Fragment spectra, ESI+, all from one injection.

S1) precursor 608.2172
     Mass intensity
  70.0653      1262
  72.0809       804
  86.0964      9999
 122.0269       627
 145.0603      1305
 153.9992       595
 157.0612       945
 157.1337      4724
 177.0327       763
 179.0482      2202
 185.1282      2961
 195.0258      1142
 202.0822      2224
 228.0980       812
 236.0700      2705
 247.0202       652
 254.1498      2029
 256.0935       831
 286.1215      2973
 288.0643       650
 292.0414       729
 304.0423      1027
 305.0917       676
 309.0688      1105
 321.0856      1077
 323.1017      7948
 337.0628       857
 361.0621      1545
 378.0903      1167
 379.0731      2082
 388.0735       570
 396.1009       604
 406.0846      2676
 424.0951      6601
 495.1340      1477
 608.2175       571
Ion C22H38N7O9S2+, likely [M+H]+ of C22H37N7O9S2; structure open. Retention 2.3 min.
Fragment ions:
- 608.2175 precursor
- 424.0951 C13H22N5O7S2+
- 406.0846 C13H20N5O6S2+
- 379.0731 C12H19N4O6S2+
- 378.0903 C12H20N5O5S2+
- 361.0621 C11H21O9S2+
- 288.0643 C10H14N3O5S+
- 286.1215 C12H20N3O3S+
- 254.1498 C12H20N3O3+
- 228.0980 C9H14N3O4+
- 202.0822 C7H12N3O4+
- 185.1282 C9H17N2O2+
- 157.1337 C8H17N2O+
- 157.0612 C6H9N2O3+
- 145.0603 C5H9N2O3+
- 122.0269 C3H8NO2S+
- 86.0964 C5H12N+
- 72.0809 C4H10N+
- 70.0653 C4H8N+

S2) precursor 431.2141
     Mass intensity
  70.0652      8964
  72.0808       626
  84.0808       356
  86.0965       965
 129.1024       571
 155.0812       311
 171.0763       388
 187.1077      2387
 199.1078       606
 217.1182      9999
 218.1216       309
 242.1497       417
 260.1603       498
Ion C18H31N4O8+, likely [M+H]+ of C18H30N4O8; structure open. Retention 2.3 min.
Fragment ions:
- 260.1603 C11H22N3O4+
- 242.1497 C11H20N3O3+
- 217.1182 C9H17N2O4+
- 199.1078 C9H15N2O3+
- 187.1077 C8H15N2O3+
- 129.1024 C6H13N2O+
- 86.0965 C5H12N+
- 72.0808 C4H10N+
- 70.0652 C4H8N+

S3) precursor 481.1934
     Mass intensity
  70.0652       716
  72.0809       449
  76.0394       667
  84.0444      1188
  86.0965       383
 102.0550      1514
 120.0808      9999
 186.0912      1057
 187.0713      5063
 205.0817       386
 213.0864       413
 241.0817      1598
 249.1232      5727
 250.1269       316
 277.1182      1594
Ion C21H29N4O9+, likely [M+H]+ of C21H28N4O9; structure open. Class: Polypeptides. Retention 2.3 min.
Fragment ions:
- 277.1182 C14H17N2O4+
- 249.1232 C13H17N2O3+
- 241.0817 C10H13N2O5+
- 213.0864 C9H13N2O4+
- 187.0713 C7H11N2O4+
- 186.0912 C12H12NO+
- 120.0808 C8H10N+
- 102.0550 C4H8NO2+
- 84.0444 C4H6NO+
- 76.0394 C2H6NO2+
- 72.0809 C4H10N+
- 70.0652 C4H8N+
Structure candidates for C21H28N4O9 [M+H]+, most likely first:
- NC(Cc1ccccc1)C(=O)NC(CCC(=O)O)C(=O)NC(CCC(=O)O)C(=O)NCC(=O)O (in silico), p=20%
- not listed, p=80%

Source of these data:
Organism listed for the study: Mammalia
Mass spectrometer: Q Exactive
Study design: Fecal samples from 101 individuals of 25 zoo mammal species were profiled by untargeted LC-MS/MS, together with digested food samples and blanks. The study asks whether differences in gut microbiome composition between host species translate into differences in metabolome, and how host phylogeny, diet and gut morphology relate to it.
Sample metadata: material: in vitro digested food; method: LC-MS/MS, Q Exactive, DDA; extract: 50% methanol
Study: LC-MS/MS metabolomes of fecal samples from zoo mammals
Tags: Feces
Accession: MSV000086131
